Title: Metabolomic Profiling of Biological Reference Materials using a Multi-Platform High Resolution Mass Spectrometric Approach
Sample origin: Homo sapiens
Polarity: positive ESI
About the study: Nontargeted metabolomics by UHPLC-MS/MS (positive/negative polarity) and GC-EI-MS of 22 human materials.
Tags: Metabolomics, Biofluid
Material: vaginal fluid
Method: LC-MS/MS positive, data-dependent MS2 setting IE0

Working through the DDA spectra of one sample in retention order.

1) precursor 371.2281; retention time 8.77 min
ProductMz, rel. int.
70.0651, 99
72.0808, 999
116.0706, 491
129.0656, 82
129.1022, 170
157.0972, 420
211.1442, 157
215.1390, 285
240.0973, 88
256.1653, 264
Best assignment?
Ion C17H31N4O5+, likely [M+H]+ of C17H30N4O5; structure open. Class: Polypeptides. Confidence 0.98.
Candidates for C17H30N4O5 [M+H]+, with the chance of each: CC(C)C(N)C(=O)NCC(=O)NC(C(=O)N1CCCC1C(=O)O)C(C)C (in silico) (0.16) | CC(C)C(NC(=O)CN)C(=O)NC(C(=O)N1CCCC1C(=O)O)C(C)C (in silico) (0.04) | none of these (0.80)
Peak assignments: m/z 70.0651 C4H8N+ | m/z 72.0808 C4H10N+ | m/z 116.0706 C5H10NO2+ | m/z 129.0656 C5H9N2O2+ | m/z 129.1022 C6H13N2O+ | m/z 157.0972 C7H13N2O2+ | m/z 211.1442 C11H19N2O2+ | m/z 215.1390 C10H19N2O3+ | m/z 240.0973 C10H14N3O4+ | m/z 256.1653 C12H22N3O3+

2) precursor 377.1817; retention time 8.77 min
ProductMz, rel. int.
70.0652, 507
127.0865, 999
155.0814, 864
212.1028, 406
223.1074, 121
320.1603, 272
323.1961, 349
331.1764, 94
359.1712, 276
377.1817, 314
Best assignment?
Ion C18H25N4O5+, likely [M+H]+ of C18H24N4O5; structure open. Class: Polypeptides. Confidence 1.00.
Candidates for C18H24N4O5 [M+H]+, with the chance of each: NCC(=O)N1CCCC1C(=O)NCC(=O)NC(Cc1ccccc1)C(=O)O (in silico) (0.25) | none of these (0.75)
Peak assignments: m/z 70.0652 C4H8N+ | m/z 127.0865 C6H11N2O+ | m/z 155.0814 C7H11N2O2+ | m/z 212.1028 C9H14N3O3+ | m/z 223.1074 C11H15N2O3+ | m/z 320.1603 C16H22N3O4+ | m/z 331.1764 C17H23N4O3+ | m/z 359.1712 C18H23N4O4+ | m/z 377.1817 C18H25N4O5+ precursor

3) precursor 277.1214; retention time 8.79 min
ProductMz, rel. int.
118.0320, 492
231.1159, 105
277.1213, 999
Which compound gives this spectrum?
Ion C11H21N2O4S+, likely [M+H]+ of C11H20N2O4S; structure open. Class: Carboxylic acids and derivatives. Confidence 0.96.
Peak assignments: m/z 118.0320 C4H8NOS+ | m/z 231.1159 C10H19N2O2S+ | m/z 277.1213 C11H21N2O4S+ precursor

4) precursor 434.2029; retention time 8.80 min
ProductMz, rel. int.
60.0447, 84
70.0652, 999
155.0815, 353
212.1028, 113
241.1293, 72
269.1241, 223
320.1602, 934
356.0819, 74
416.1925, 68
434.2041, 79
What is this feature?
Ion C20H28N5O6+, likely [M+H]+ of C20H27N5O6; structure open. Class: Polypeptides. Confidence 1.00.
Candidates for C20H27N5O6 [M+H]+, with the chance of each: NCC(=O)NCC(=O)N1CCCC1C(=O)NCC(=O)NC(Cc1ccccc1)C(=O)O (in silico) (0.24) | none of these (0.76)
Peak assignments: m/z 60.0447 C2H6NO+ | m/z 70.0652 C4H8N+ | m/z 155.0815 C7H11N2O2+ | m/z 212.1028 C9H14N3O3+ | m/z 241.1293 C10H17N4O3+ | m/z 269.1241 C11H17N4O4+ | m/z 320.1602 C16H22N3O4+ | m/z 416.1925 C20H26N5O5+ | m/z 434.2041 C20H28N5O6+ precursor

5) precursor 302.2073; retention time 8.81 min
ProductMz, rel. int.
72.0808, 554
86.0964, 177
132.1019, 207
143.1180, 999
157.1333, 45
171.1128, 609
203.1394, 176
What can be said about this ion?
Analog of H-Leu-Ile-OH (CCC(C)C(NC(=O)C(N)CC(C)C)C(=O)O); mass difference +57.0215, +C2H3NO. Ion C14H28N3O4+, neutral C14H27N3O4. The scaffold is a hypothesis.
Peak assignments: m/z 72.0808 C4H10N+ | m/z 86.0964 C5H12N+ | m/z 132.1019 C6H14NO2+ | m/z 143.1180 C7H15N2O+ | m/z 203.1394 C9H19N2O3+

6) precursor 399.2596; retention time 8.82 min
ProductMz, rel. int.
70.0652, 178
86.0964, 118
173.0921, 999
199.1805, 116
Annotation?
Ion C19H35N4O5+, likely [M+H]+ of C19H34N4O5; structure open. Confidence 0.99.
Peak assignments: m/z 70.0652 C4H8N+ | m/z 86.0964 C5H12N+ | m/z 173.0921 C7H13N2O3+ | m/z 199.1805 C11H23N2O+

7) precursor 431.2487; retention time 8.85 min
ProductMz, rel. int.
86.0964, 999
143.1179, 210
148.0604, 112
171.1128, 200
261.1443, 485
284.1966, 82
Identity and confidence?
Ion C19H35N4O7+, likely [M+H]+ of C19H34N4O7; structure open. Confidence 0.99.
Candidates for C19H34N4O7 [M+H]+, with the chance of each: CCC(C)C(NC(=O)CN)C(=O)NC(C(=O)NC(CCC(=O)O)C(=O)O)C(C)CC (in silico) (0.08) | CCC(C)C(NC(=O)CN)C(=O)NC(CC(C)C)C(=O)NC(CCC(=O)O)C(=O)O (in silico) (0.04) | CC(C)CC(N)C(=O)NCC(=O)NC(CC(C)C)C(=O)NC(CCC(=O)O)C(=O)O (0.04) | none of these (0.84)
Peak assignments: m/z 86.0964 C5H12N+ | m/z 143.1179 C7H15N2O+ | m/z 148.0604 C5H10NO4+ | m/z 171.1128 C8H15N2O2+ | m/z 261.1443 C11H21N2O5+ | m/z 284.1966 C14H26N3O3+

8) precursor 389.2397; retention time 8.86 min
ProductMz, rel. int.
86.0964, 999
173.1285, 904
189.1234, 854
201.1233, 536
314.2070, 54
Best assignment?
Ion C17H33N4O6+, likely [M+H]+ of C17H32N4O6; structure open. Class: Polypeptides. Confidence 0.98.
Candidates for C17H32N4O6 [M+H]+, with the chance of each: CC(C)CC(NC(=O)C(N)CO)C(=O)NC(CC(C)C)C(=O)NCC(=O)O (in silico) (0.12) | CCC(C)C(NC(=O)C(N)CO)C(=O)NC(CC(C)C)C(=O)NCC(=O)O (in silico) (0.03) | none of these (0.85)
Peak assignments: m/z 86.0964 C5H12N+ | m/z 173.1285 C8H17N2O2+ | m/z 189.1234 C8H17N2O3+ | m/z 201.1233 C9H17N2O3+ | m/z 314.2070 C15H28N3O4+

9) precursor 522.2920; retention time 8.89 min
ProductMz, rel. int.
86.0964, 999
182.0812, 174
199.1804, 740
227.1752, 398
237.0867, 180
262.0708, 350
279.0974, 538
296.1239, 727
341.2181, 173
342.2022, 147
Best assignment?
Ion C25H40N5O7+, likely [M+H]+ of C25H39N5O7; structure open. Confidence 1.00.
Peak assignments: m/z 86.0964 C5H12N+ | m/z 182.0812 C9H12NO3+ | m/z 199.1804 C11H23N2O+ | m/z 227.1752 C12H23N2O2+ | m/z 237.0867 C11H13N2O4+ | m/z 262.0708 C13H12NO5+ | m/z 279.0974 C13H15N2O5+ | m/z 296.1239 C13H18N3O5+ | m/z 341.2181 C16H29N4O4+ | m/z 342.2022 C16H28N3O5+

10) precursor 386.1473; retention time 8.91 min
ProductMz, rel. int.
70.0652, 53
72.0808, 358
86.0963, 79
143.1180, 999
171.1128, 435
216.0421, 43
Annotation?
Ion C17H25ClN3O5+, likely [M+H]+ of C17H24ClN3O5; structure open. Class: Carboxylic acids and derivatives. Confidence 0.98.
Candidates for C17H24ClN3O5 [M+H]+, with the chance of each: CC(N)C(=O)NC(C(=O)NC(Cc1ccc(O)c(Cl)c1)C(=O)O)C(C)C (in silico) (0.20) | none of these (0.80)
Peak assignments: m/z 70.0652 C4H8N+ | m/z 72.0808 C4H10N+ | m/z 86.0963 C5H12N+ | m/z 143.1180 C7H15N2O+ | m/z 171.1128 C8H15N2O2+ | m/z 216.0421 C9H11ClNO3+

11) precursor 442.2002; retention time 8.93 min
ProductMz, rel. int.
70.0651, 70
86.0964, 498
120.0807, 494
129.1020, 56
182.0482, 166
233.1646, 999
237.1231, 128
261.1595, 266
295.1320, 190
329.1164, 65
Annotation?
Ion C20H32N3O6S+, likely [M+H]+ of C20H31N3O6S; structure open. Confidence 0.99.
Peak assignments: m/z 70.0651 C4H8N+ | m/z 86.0964 C5H12N+ | m/z 120.0807 C8H10N+ | m/z 129.1020 C6H13N2O+ | m/z 182.0482 C5H12NO4S+ | m/z 233.1646 C14H21N2O+ | m/z 237.1231 C12H17N2O3+ | m/z 261.1595 C15H21N2O2+ | m/z 329.1164 C14H21N2O5S+

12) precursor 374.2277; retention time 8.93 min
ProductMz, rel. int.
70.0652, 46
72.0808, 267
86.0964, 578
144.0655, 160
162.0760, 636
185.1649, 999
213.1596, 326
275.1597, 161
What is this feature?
Ion C17H32N3O6+, likely [M+H]+ of C17H31N3O6; structure open. Confidence 0.97.
Peak assignments: m/z 70.0652 C4H8N+ | m/z 72.0808 C4H10N+ | m/z 86.0964 C5H12N+ | m/z 144.0655 C6H10NO3+ | m/z 162.0760 C6H12NO4+ | m/z 185.1649 C10H21N2O+ | m/z 213.1596 C11H21N2O2+ | m/z 275.1597 C12H23N2O5+
